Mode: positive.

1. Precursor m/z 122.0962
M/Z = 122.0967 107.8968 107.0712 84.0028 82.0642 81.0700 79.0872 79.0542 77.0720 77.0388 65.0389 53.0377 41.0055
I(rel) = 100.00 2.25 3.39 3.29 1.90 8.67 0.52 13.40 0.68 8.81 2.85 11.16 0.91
ann = [C8H12N+ (precursor)] - - - [C5H8N+ loss of C3H4] [C6H9+ loss of C2H3N] - [C6H7+ loss of C2H5N] - [C6H5+ loss of C2H7N] [C5H5+ loss of C3H7N] [C4H5+ loss of C4H7N] -
ID: Composition C8H12N+; not identified further. Likely class: Pyridines and derivatives. Estimated probability 1.00. RT = 11.4 min

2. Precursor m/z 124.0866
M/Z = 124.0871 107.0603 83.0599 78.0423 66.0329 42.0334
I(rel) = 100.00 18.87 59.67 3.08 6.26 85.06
ann = [C6H10N3+ (precursor)] [C6H7N2+ loss of NH3] [C4H7N2+ loss of C2H3N] - [C4H4N+ loss of C2H6N2] [C2H4N+ loss of C4H6N2]
ID: Composition C6H10N3+; not identified further. Estimated probability 1.00. RT = 11.3 min

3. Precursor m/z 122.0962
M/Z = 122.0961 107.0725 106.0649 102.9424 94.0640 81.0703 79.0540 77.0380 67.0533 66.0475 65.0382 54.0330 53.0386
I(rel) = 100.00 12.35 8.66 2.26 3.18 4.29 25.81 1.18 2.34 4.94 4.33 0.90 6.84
ann = [C8H12N+ (precursor)] [C7H9N+•] [C7H8N+ loss of CH4] - [C6H8N+ loss of C2H4] [C6H9+ loss of C2H3N] [C6H7+ loss of C2H5N] [C6H5+ loss of C2H7N] - - [C5H5+ loss of C3H7N] - [C4H5+ loss of C4H7N]
ID: Likely formula C8H11N ([M+H]+, ion C8H12N+). Estimated probability 0.96. RT = 11.4 min.
Possible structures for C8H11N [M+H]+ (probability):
- 2,4,6-Trimethylpyridine, Cc1cc(C)nc(C)c1, p=0.48
- 2,3,6-trimethylpyridine, Cc1ccc(C)c(C)n1, p=0.06
- not listed, p=0.46

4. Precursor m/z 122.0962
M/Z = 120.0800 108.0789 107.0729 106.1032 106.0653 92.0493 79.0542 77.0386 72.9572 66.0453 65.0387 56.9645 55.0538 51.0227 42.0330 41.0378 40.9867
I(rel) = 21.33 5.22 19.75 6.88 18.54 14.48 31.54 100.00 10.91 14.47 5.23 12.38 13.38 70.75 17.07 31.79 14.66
ann = - - [C7H9N+•] - [C7H8N+ loss of CH4] [C6H6N+ loss of C2H6] [C6H7+ loss of C2H5N] [C6H5+ loss of C2H7N] - - [C5H5+ loss of C3H7N] - [C4H7+ loss of C4H5N] [C4H3+ loss of C4H9N] [C2H4N+ loss of C6H8] [C3H5+ loss of C5H7N] -
ID: Likely formula C8H11N ([M+H]+, ion C8H12N+). Estimated probability 0.95. RT = 11.2 min.
Possible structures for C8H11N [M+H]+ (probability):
- 2,4,6-Trimethylpyridine, Cc1cc(C)nc(C)c1, p=0.28
- 2,3,6-trimethylpyridine, Cc1ccc(C)c(C)n1, p=0.06
- 2,3,5-Trimethylpyridine, Cc1cnc(C)c(C)c1, p=0.04
- not listed, p=0.62

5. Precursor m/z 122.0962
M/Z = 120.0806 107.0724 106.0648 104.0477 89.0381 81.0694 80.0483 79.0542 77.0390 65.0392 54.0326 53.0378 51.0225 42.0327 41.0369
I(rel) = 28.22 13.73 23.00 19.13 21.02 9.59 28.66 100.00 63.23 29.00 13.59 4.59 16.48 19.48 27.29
ann = - [C7H9N+•] [C7H8N+ loss of CH4] - - [C6H9+ loss of C2H3N] - [C6H7+ loss of C2H5N] [C6H5+ loss of C2H7N] [C5H5+ loss of C3H7N] - [C4H5+ loss of C4H7N] [C4H3+ loss of C4H9N] - -
ID: Likely formula C8H11N ([M+H]+, ion C8H12N+). Likely class: Pyridines and derivatives. Estimated probability 0.96. RT = 11.2 min.
Possible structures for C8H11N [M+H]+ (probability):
- 2,4,6-Trimethylpyridine, Cc1cc(C)nc(C)c1, p=0.28
- 2,3,6-trimethylpyridine, Cc1ccc(C)c(C)n1, p=0.06
- 2,3,5-Trimethylpyridine, Cc1cnc(C)c(C)c1, p=0.04
- not listed, p=0.62

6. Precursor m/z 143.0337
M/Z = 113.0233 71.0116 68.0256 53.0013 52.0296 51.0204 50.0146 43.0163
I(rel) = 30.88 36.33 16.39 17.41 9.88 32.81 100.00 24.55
ann = [C5H5O3+ loss of CH2O] - - [C3HO+ loss of C3H6O3] - - [C4H2+•] -
ID: Likely formula C6H6O4 ([M+H]+, ion C6H7O4+). Estimated probability 0.99. RT = 11.2 min.
Possible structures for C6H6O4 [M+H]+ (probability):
- 5-hydroxymethyl-2-furancarboxylic acid, O=C(O)c1ccc(CO)o1, p=0.49
- 2-(dihydroxymethyl)-5-formylfuran, O=Cc1ccc(C(O)O)o1, p=0.03
- not listed, p=0.48

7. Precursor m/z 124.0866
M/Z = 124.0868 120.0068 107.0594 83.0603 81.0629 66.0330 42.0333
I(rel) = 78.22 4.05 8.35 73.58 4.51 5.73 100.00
ann = [C6H10N3+ (precursor)] - [C6H7N2+ loss of NH3] [C4H7N2+ loss of C2H3N] - [C4H4N+ loss of C2H6N2] [C2H4N+ loss of C4H6N2]
ID: Composition C6H10N3+; not identified further. Estimated probability 0.98. RT = 11.4 min

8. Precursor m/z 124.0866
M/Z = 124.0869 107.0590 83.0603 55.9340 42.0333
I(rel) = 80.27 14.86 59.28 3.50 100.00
ann = [C6H10N3+ (precursor)] - [C4H7N2+ loss of C2H3N] - [C2H4N+ loss of C4H6N2]
ID: Composition C6H10N3+; not identified further. Estimated probability 1.00. RT = 11.2 min

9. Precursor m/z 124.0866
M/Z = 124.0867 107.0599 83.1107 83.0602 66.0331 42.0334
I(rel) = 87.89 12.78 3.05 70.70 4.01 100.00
ann = [C6H10N3+ (precursor)] [C6H7N2+ loss of NH3] - [C4H7N2+ loss of C2H3N] [C4H4N+ loss of C2H6N2] [C2H4N+ loss of C4H6N2]
ID: Composition C6H10N3+; not identified further. Estimated probability 1.00. RT = 11.3 min

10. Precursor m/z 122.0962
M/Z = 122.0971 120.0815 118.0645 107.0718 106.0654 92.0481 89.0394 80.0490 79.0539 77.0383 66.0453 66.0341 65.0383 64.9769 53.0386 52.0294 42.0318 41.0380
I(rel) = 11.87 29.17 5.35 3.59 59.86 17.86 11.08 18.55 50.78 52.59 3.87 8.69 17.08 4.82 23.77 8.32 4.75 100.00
ann = [C8H12N+ (precursor)] - - - [C7H8N+ loss of CH4] - - [C5H6N+ loss of C3H6] [C6H7+ loss of C2H5N] [C6H5+ loss of C2H7N] - [C4H4N+ loss of C4H8] [C5H5+ loss of C3H7N] - [C4H5+ loss of C4H7N] - - [C3H5+ loss of C5H7N]
ID: Likely formula C8H11N ([M+H]+, ion C8H12N+). Likely class: Pyridines and derivatives. Estimated probability 0.97. RT = 11.4 min.
Possible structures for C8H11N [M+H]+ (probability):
- 2,4,6-Trimethylpyridine, Cc1cc(C)nc(C)c1, p=0.28
- 2,3,6-trimethylpyridine, Cc1ccc(C)c(C)n1, p=0.06
- 2,3,5-Trimethylpyridine, Cc1cnc(C)c(C)c1, p=0.04
- not listed, p=0.62

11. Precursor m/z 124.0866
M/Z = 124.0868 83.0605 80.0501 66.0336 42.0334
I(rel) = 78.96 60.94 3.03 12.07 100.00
ann = [C6H10N3+ (precursor)] [C4H7N2+ loss of C2H3N] - [C4H4N+ loss of C2H6N2] [C2H4N+ loss of C4H6N2]
ID: Composition C6H10N3+; not identified further. Estimated probability 0.98. RT = 11.4 min

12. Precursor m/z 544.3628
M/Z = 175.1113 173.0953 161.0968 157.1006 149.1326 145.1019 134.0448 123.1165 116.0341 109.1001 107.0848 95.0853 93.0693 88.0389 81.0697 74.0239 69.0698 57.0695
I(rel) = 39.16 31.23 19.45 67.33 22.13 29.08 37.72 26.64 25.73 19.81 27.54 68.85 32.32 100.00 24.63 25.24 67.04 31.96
ann = [C12H15O+] [C12H13O+] [C11H13O+] [C12H13+] [C11H17+] [C11H13+] [C4H8NO4+] [C9H15+] [C4H6NO3+] [C8H13+] [C8H11+] [C7H11+] [C7H9+] [C3H6NO2+] [C6H9+] [C2H4NO2+] [C5H9+] [C4H9+]
ID: Composition C32H50NO6+; not identified further. Estimated probability 0.91. RT = 11.3 min

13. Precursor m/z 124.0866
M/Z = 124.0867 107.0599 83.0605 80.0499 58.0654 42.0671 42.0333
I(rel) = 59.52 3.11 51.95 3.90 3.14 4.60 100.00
ann = [C6H10N3+ (precursor)] - [C4H7N2+ loss of C2H3N] - - - [C2H4N+ loss of C4H6N2]
ID: Composition C6H10N3+; not identified further. Estimated probability 0.98. RT = 11.3 min

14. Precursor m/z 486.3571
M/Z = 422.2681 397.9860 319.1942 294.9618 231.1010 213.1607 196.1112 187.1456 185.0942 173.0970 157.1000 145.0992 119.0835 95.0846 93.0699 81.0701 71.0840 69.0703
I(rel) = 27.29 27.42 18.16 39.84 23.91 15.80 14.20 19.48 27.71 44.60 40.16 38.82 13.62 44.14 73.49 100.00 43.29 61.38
ann = - - - - [C14H15O3+] - [C14H14N+] - - - [C12H13+] - - [C7H11+] [C7H9+] [C6H9+] - [C5H9+]
ID: Composition C30H48NO4+; not identified further. Estimated probability 0.95. RT = 11.4 min

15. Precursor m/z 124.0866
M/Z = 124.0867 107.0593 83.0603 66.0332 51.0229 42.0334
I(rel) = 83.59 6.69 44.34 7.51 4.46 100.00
ann = [C6H10N3+ (precursor)] [C6H7N2+ loss of NH3] [C4H7N2+ loss of C2H3N] [C4H4N+ loss of C2H6N2] [C4H3+ loss of C2H7N3] [C2H4N+ loss of C4H6N2]
ID: Composition C6H10N3+; not identified further. Estimated probability 1.00. RT = 11.3 min

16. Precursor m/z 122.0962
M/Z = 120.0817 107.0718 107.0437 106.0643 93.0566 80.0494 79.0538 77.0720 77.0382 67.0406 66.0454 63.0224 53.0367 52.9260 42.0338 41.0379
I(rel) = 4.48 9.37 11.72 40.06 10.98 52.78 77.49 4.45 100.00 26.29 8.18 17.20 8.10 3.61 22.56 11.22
ann = - - - [C7H8N+ loss of CH4] [C6H7N+•] [C5H6N+ loss of C3H6] [C6H7+ loss of C2H5N] - [C6H5+ loss of C2H7N] - - [C5H3+ loss of C3H9N] - - [C2H4N+ loss of C6H8] [C3H5+ loss of C5H7N]
ID: Likely formula C8H11N ([M+H]+, ion C8H12N+). Estimated probability 0.96. RT = 11.3 min

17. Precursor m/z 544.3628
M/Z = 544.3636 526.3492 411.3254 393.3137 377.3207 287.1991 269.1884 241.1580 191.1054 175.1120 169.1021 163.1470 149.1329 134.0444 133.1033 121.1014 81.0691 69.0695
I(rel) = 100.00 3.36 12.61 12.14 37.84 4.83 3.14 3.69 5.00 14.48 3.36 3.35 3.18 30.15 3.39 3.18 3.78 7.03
ann = [C32H50NO6+ (precursor)] [C32H48NO5+ loss of H2O] [C28H43O2+] [C28H41O+] [C28H41+] [C19H27O2+] [C19H25O+] [C17H21O+] [C12H15O2+] [C12H15O+] - [C12H19+] [C11H17+] [C4H8NO4+] - [C9H13+] [C6H9+] [C5H9+]
ID: Tentative composition C32H50NO6+. Estimated probability 0.59. RT = 11.3 min

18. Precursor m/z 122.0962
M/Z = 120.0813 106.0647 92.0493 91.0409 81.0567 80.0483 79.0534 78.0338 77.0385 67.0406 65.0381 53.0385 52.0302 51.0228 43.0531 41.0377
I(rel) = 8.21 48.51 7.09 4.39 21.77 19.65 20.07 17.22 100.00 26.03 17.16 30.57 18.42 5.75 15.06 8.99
ann = - [C7H8N+ loss of CH4] [C6H6N+ loss of C2H6] - - [C5H6N+ loss of C3H6] [C6H7+ loss of C2H5N] [C5H4N+ loss of C3H8] [C6H5+ loss of C2H7N] - [C5H5+ loss of C3H7N] [C4H5+ loss of C4H7N] - [C4H3+ loss of C4H9N] - [C3H5+ loss of C5H7N]
ID: Likely formula C8H11N ([M+H]+, ion C8H12N+). Likely class: Pyridines and derivatives. Estimated probability 0.96. RT = 11.3 min.
Possible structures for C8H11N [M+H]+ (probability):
- 2,4,6-Trimethylpyridine, Cc1cc(C)nc(C)c1, p=0.28
- 2,3,6-trimethylpyridine, Cc1ccc(C)c(C)n1, p=0.06
- 2,3,5-Trimethylpyridine, Cc1cnc(C)c(C)c1, p=0.04
- not listed, p=0.62

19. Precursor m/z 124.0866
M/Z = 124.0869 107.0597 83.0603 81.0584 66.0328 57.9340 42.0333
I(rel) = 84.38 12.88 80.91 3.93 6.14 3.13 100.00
ann = [C6H10N3+ (precursor)] [C6H7N2+ loss of NH3] [C4H7N2+ loss of C2H3N] - [C4H4N+ loss of C2H6N2] - [C2H4N+ loss of C4H6N2]
ID: Composition C6H10N3+; not identified further. Estimated probability 1.00. RT = 11.4 min

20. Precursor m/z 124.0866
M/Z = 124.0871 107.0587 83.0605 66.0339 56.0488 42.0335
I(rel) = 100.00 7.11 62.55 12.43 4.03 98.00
ann = [C6H10N3+ (precursor)] - [C4H7N2+ loss of C2H3N] [C4H4N+ loss of C2H6N2] [C3H6N+ loss of C3H4N2] [C2H4N+ loss of C4H6N2]
ID: Composition C6H10N3+; not identified further. Estimated probability 1.00. RT = 11.2 min

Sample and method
Organism or sample type: Aspergillus section Flavi
Mass spectrometer: Agilent Quadrupole Time-of-Flight LC/MS
Medium: Czapek yeast agar (CYA)
Time: 7 days
Material: agar culture plugs
Extract: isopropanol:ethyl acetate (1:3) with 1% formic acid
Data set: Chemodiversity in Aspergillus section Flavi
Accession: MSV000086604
